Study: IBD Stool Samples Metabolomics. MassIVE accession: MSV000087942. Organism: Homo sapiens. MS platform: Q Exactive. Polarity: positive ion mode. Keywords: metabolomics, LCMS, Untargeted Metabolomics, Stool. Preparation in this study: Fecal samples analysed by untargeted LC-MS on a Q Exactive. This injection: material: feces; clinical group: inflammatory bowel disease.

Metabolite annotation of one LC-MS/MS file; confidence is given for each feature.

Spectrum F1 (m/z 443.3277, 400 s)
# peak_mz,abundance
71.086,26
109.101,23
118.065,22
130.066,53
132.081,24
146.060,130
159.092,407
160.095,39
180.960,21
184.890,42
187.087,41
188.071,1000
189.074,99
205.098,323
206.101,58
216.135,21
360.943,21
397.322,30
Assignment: Neutral formula C27H42N2O3 ([M+H]+); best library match C16:0 N-Acyl Tryptophan, SMILES CCCCCCCCCCCCCCCC(=O)NC(Cc1c[nH]c2ccccc12)C(=O)O. Chain isomers are possible.
Annotated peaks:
397.322 C26H41N2O+
205.098 C11H13N2O2+
188.071 C11H10NO2+
187.087 C11H11N2O+
159.092 C10H11N2+
146.060 C9H8NO+
132.081 C9H10N+
130.066 C9H8N+
118.065 C8H8N+

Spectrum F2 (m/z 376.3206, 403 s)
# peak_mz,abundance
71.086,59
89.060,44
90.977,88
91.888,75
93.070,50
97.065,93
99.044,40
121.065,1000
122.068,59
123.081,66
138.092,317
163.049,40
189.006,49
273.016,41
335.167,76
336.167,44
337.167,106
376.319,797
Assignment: C24H41NO2, [M+H]+: CCCCCCCCCCCCCCCC(=O)NCCc1ccc(O)cc1 or an isomer (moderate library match). Chain isomers are possible.
Annotated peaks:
376.319 precursor
138.092 C8H12NO+
121.065 C8H9O+
71.086 C5H11+

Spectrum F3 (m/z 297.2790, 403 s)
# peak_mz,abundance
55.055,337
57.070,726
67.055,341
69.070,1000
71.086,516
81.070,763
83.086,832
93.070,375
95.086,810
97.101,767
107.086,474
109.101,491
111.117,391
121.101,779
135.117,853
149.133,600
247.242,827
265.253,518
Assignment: The ion is C19H37O2+. Likely class: Fatty Acyls.
Annotated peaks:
265.253 C18H33O+
247.242 C18H31+
149.133 C11H17+
135.117 C10H15+
121.101 C9H13+
111.117 C8H15+
109.101 C8H13+
107.086 C8H11+
97.101 C7H13+
95.086 C7H11+
93.070 C7H9+
83.086 C6H11+
81.070 C6H9+
71.086 C5H11+
69.070 C5H9+
67.055 C5H7+
57.070 C4H9+
55.055 C4H7+

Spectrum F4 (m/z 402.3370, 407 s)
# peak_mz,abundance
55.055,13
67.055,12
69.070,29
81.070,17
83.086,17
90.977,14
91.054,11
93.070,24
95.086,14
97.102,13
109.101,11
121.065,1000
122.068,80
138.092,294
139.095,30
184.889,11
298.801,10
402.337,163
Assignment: C26H44NO2+; most likely C26H43NO2 as [M+H]+. No structure assigned. Likely class: Phenols.
Annotated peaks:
402.337 precursor
138.092 C8H12NO+
121.065 C8H9O+

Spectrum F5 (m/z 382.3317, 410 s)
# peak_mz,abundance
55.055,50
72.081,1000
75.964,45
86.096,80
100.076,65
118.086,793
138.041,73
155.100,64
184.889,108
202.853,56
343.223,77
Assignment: The ion is C23H44NO3+. Likely class: Carboxylic acids and derivatives.
Annotated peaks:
118.086 C5H12NO2+
100.076 C5H10NO+
86.096 C5H12N+
72.081 C4H10N+
55.055 C4H7+
